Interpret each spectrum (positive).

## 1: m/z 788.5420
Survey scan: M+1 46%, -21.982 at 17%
81.0695=41 [C6H9+] 95.0851=60 [C7H11+] 97.1007=29 109.1006=39 123.1161=27 184.0721=90 263.2350=32 265.2508=21
267.2663=20 341.3027=21 350.2664=27 603.5305=999 [C39H71O4+]
Call: Level 3: PS 36:2 | C42H78NO10P | [M+H]+. Sum composition; the individual chains are not resolved. Retention time: 10.8 min. Collision energy 27.

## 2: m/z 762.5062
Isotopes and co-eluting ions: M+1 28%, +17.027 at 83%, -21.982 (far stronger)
81.0695=39 83.0850=24 95.0850=61 [C7H11+] 97.1007=26 109.1006=41 [C8H13+] 120.9653=350 121.1004=26 123.1160=22
135.1159=24 145.9968=29 164.0072=747 [C2H8NNaO4P+] 184.0720=100 239.2352=34 263.2353=25 265.2510=34 439.2191=57 [C21H37NaO6P+]
577.5147=724 599.4991=323 621.4811=999 [C39H66NaO4+] 621.5303=32 639.4931=49 719.4573=207 [C39H69NaO8P+ (loss of C2H5N)] 762.4989=124 [C41H74NNaO8P+ (precursor)]
Call: The ion is C41H74NNaO8P+. Likely class: Glycerophospholipids. Confidence 0.94. Retention time: 10.8 min. Collision energy 27.

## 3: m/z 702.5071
86.0960=21 184.0723=999 [C5H15NO4P+] 185.0755=145 561.4845=56 [C36H65O4+]
Call: The ion is C38H73NO8P+. Likely class: Glycerophospholipids. Confidence 1.00. Retention time: 10.6 min. Collision energy 27.

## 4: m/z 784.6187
86.0961=33 184.0725=999 [C5H15NO4P+] 185.0753=249 186.0764=92
Call: Formula only (level 4): ion C45H87NO7P+; adduct uncertain. Retention time: 10.5 min. Collision energy 27.

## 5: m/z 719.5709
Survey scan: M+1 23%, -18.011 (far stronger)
86.0960=27 184.0721=999 [C5H15NO4P+]
Call: Ion C39H80N2O7P+, likely [M+H]+ of C39H79N2O7P; structure open. Confidence 0.91. Retention time: 10.6 min. Collision energy 27.

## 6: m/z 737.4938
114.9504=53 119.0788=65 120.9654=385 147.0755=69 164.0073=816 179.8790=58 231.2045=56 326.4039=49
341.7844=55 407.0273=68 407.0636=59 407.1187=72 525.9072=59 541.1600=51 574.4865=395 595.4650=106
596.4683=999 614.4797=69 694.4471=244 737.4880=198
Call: Unknown. Retention time: 10.6 min. Collision energy 27.

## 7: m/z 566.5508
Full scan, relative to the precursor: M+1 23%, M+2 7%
88.0752=12 [C4H10NO+] 255.2301=226 [C16H31O2+] 284.2929=24 [C18H38NO+] 309.2767=15 [C20H37O2+] 310.3081=9 338.3393=287 [C22H44NO+] 356.3499=14 [C22H46NO2+] 566.5469=999 [C36H72NO3+ (precursor)]
Call: Ion formula probably C36H72NO3+. Confidence 0.78. Retention time: 10.9 min. Collision energy 27.

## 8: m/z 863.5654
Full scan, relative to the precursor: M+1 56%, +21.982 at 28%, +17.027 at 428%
81.0695=71 [C6H9+] 83.0850=32 85.1007=20 95.0850=83 [C7H11+] 97.1007=43 [C7H13+] 109.1005=54 [C8H13+] 123.1160=42 [C9H15+] 137.1316=23
263.2350=38 267.2664=31 341.3023=28 603.5305=999 [C39H71O4+] 622.4846=28 805.5468=22
Call: Ion C45H84O13P+, likely [M+H]+ of C45H83O13P; structure open. Likely class: Glycerophospholipids. Confidence 0.90. Retention time: 10.8 min. Collision energy 27.

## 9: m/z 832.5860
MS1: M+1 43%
86.0960=40 124.9991=21 184.0721=999 [C5H15NO4P+]
Call: Ion C48H83NO8P+, likely [M+H]+ of C48H82NO8P; structure open. Likely class: Glycerophospholipids. Confidence 0.99. Retention time: 10.4 min. Collision energy 27.

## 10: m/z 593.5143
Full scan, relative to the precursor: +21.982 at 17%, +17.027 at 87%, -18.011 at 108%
81.0695=278 [C6H9+] 83.0851=70 [C6H11+] 93.0694=49 [C7H9+] 95.0851=361 [C7H11+] 97.1007=90 [C7H13+] 99.0800=109 [C6H11O+] 107.0850=72 [C8H11+] 109.1006=243 [C8H13+]
121.1005=151 [C9H13+] 123.1161=192 [C9H15+] 133.1004=61 [C10H13+] 135.1160=123 [C10H15+] 137.1317=165 [C10H17+] 139.1109=106 [C9H15O+] 147.1160=130 [C11H15+] 149.1316=101 [C11H17+]
151.1471=95 [C11H19+] 159.1158=57 [C12H15+] 161.1315=88 [C12H17+] 163.1108=56 [C11H15O+] 163.1471=85 [C12H19+] 165.1263=73 [C11H17O+] 173.1313=108 [C13H17+] 177.1262=54 [C12H17O+]
177.1627=56 [C13H21+] 179.1420=63 [C12H19O+] 187.1469=51 [C14H19+] 217.1417=52 [C11H21O4+] 223.1678=49 [C14H23O2+] 243.2091=200 [C18H27+] 245.2249=53 [C18H29+] 261.2195=328 [C18H29O+]
279.2299=999 [C18H31O2+] 293.2455=221 [C19H33O2+] 311.2560=68 [C19H35O3+] 575.4998=66 [C37H67O4+ (loss of H2O)]
Call: The ion is C37H69O5+. Likely class: Fatty Acyls. Confidence 0.93. Retention time: 10.9 min. Collision energy 27.

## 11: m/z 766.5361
81.0695=23 86.0959=66 [C5H12N+] 95.0851=43 [C7H11+] 109.1006=30 123.1161=20 146.9808=270 [C2H5NaO4P+] 184.0720=108 239.2351=23
265.2509=38 339.2872=28 561.4839=109 577.5148=999 583.4655=415 625.5142=79 707.4572=139 [C38H69NaO8P+ (loss of C3H9N)] 766.5305=82 [C41H78NNaO8P+ (precursor)]
Call: The ion is C41H78NNaO8P+. Likely class: Glycerophospholipids. Confidence 0.97. Retention time: 10.8 min. Collision energy 27.

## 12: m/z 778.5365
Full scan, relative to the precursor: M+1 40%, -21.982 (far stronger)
86.0959=143 [C5H12N+] 146.9808=584 [C2H5NaO4P+] 184.0721=60 463.2188=26 [C23H37NaO6P+] 573.4838=237 589.5152=28 595.4656=999 719.4574=310 [C39H69NaO8P+ (loss of C3H9N)]
778.5302=165 [C42H78NNaO8P+ (precursor)]
Call: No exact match. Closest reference: PC 34:1 ([M+Na]+ 782.5670), shifted by -4.0313 (-H4). Likely C42H78NO8P, observed as [M+Na]+. Likely change: four fewer hydrogens (two more double bonds or rings). Retention time: 10.8 min. Collision energy 27.

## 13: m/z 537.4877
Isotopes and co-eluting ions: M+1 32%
81.0695=598 [C6H9+] 83.0851=994 [C6H11+] 85.1005=153 [C6H13+] 91.0536=168 [C7H7+] 95.0851=730 [C7H11+] 97.0642=119 [C6H9O+] 97.1006=999 [C7H13+] 105.0691=144 [C8H9+]
107.0848=165 [C8H11+] 109.1005=476 [C8H13+] 111.1163=597 [C8H15+] 119.0847=198 [C9H11+] 121.1004=272 [C9H13+] 123.1162=366 [C9H15+] 125.0951=176 [C8H13O+] 125.1315=117 [C9H17+]
133.1003=367 [C10H13+] 135.1158=235 [C10H15+] 137.0953=170 [C9H13O+] 137.1316=220 [C10H17+] 147.1157=418 [C11H15+] 149.1316=282 [C11H17+] 151.1107=189 [C10H15O+] 151.1474=182 [C11H19+]
161.1314=483 [C12H17+] 163.1469=223 [C12H19+] 165.1262=181 [C11H17O+] 167.1420=121 [C11H19O+] 175.1468=434 [C13H19+] 179.1418=227 [C12H19O+] 181.1576=141 [C12H21O+] 189.1625=258 [C14H21+]
207.1728=130 [C14H23O+] 245.2248=390 [C18H29+] 263.2350=500 [C18H31O+] 537.4834=997 [C34H65O4+ (precursor)]
Call: Ion formula probably C34H65O4+. Likely class: Fatty Acyls. Confidence 0.70. Retention time: 10.7 min. Collision energy 27.

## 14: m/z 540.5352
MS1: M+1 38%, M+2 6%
255.2302=6 256.2618=231 [C16H34NO+] 274.2723=9 283.2613=61 [C18H35O2+] 284.2929=76 [C18H38NO+] 311.2924=177 [C20H39O2+] 312.3240=8 540.5316=999 [C34H70NO3+ (precursor)]
Call: The ion is C34H70NO3+. Confidence 0.99. Retention time: 10.9 min. Collision energy 27.

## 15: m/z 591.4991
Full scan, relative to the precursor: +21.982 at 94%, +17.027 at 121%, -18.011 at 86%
81.0695=257 [C6H9+] 93.0695=60 [C7H9+] 95.0851=368 [C7H11+] 97.1008=47 [C7H13+] 99.0800=133 [C6H11O+] 107.0850=77 [C8H11+] 109.1006=223 [C8H13+] 121.1005=133 [C9H13+]
123.1161=175 [C9H15+] 131.0849=48 [C10H11+] 133.1004=73 [C10H13+] 135.1160=98 [C10H15+] 137.1317=164 [C10H17+] 139.1109=89 [C9H15O+] 145.1003=49 [C11H13+] 147.1160=150 [C11H15+]
149.0952=61 [C10H13O+] 149.1316=78 [C11H17+] 151.1473=78 [C11H19+] 159.1160=58 [C12H15+] 161.1315=99 [C12H17+] 163.1109=61 [C11H15O+] 163.1471=100 [C12H19+] 165.1264=77 [C11H17O+]
173.1314=109 [C13H17+] 177.1627=50 [C13H21+] 179.1419=58 [C12H19O+] 181.1574=50 [C12H21O+] 187.1467=53 [C14H19+] 209.1524=47 [C13H21O2+] 243.2092=210 [C18H27+] 261.2195=299 [C18H29O+]
279.2300=999 [C18H31O2+] 293.2456=229 [C19H33O2+] 311.2560=61 [C19H35O3+] 573.4838=58 [C37H65O4+ (loss of H2O)]
Call: Ion formula probably C37H67O5+. Confidence 0.80. Retention time: 10.3 min. Collision energy 27.

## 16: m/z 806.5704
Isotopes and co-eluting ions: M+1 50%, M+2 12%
86.0960=46 [C5H12N+] 124.9991=20 146.9809=41 184.0721=999 [C5H15NO4P+] 623.4883=62
Call: Ion C46H81NO8P+, likely [M+H]+ of C46H80NO8P; structure open. Likely class: Glycerophospholipids. Confidence 0.92. Retention time: 10.4 min. Collision energy 27.

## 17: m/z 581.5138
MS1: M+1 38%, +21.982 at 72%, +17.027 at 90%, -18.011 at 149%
81.0695=227 [C6H9+] 83.0851=101 [C6H11+] 95.0851=316 [C7H11+] 97.1007=142 [C7H13+] 107.0850=64 [C8H11+] 109.1006=213 [C8H13+] 111.1161=77 [C8H15+] 121.1004=108 [C9H13+]
123.1161=164 [C9H15+] 133.1003=60 [C10H13+] 135.1159=109 [C10H15+] 137.1317=126 [C10H17+] 139.1112=68 [C9H15O+] 147.1160=100 [C11H15+] 149.1315=81 [C11H17+] 151.1471=63 [C11H19+]
161.1314=86 [C12H17+] 163.1470=84 [C12H19+] 173.1312=63 [C13H17+] 175.1471=46 [C13H19+] 179.1418=65 [C12H19O+] 209.1527=47 [C13H21O2+] 243.2089=81 [C18H27+] 245.2246=141 [C18H29+]
261.2195=179 [C18H29O+] 263.2350=142 [C18H31O+] 279.2299=999 [C18H31O2+] 281.2464=56 [C18H33O2+] 283.2248=56 [C17H31O3+] 285.2403=62 [C17H33O3+] 286.2437=72 299.2562=79 [C18H35O3+]
336.2595=46 337.2712=47 [C21H37O3+] 546.4562=93 563.4971=101
Call: Ion formula probably C36H69O5+. This ion alone may not settle the call. Confidence 0.88. Retention time: 10.9 min. Collision energy 27.

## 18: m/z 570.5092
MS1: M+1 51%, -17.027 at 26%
81.0695=129 [C6H9+] 89.0592=31 95.0850=173 [C7H11+] 97.1007=28 99.0799=43 [C6H11O+] 107.0849=23 109.1006=83 [C8H13+] 113.0955=55 [C7H13O+]
121.1004=27 123.1161=80 [C9H15+] 133.0852=34 133.1003=49 [C10H13+] 135.1160=54 [C10H15+] 137.1316=84 [C10H17+] 147.1159=61 [C11H15+] 149.1316=82 [C11H17+]
151.1109=24 151.1473=42 [C11H19+] 159.1157=47 [C12H15+] 161.1313=43 [C12H17+] 163.1107=37 163.1471=36 165.1263=38 173.1312=50 [C13H17+]
177.1261=39 179.1416=27 187.1470=22 191.1417=25 195.1366=96 [C12H19O2+] 209.1520=53 [C13H21O2+] 223.1678=26 243.2089=114 [C18H27+]
261.2196=136 [C18H29O+] 279.2298=999 [C18H31O2+] 297.2405=74 [C18H33O3+] 535.4679=31
Call: Ion C34H68NO5+, likely [M+NH4]+ of C34H64O5; structure open. Likely class: Fatty Acyls. Confidence 0.96. Retention time: 10.6 min. Collision energy 27.

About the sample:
Organism: Helicoverpa armigera
Mass spectrometer: Thermo Fusion Tribrid Orbitrap
Medium: artificial diet
Material: whole larvae
Treatment: artificial diet (control)
Method: positive mode
Time: mid response (12-24 h)
Run details: sample source: Mid
Data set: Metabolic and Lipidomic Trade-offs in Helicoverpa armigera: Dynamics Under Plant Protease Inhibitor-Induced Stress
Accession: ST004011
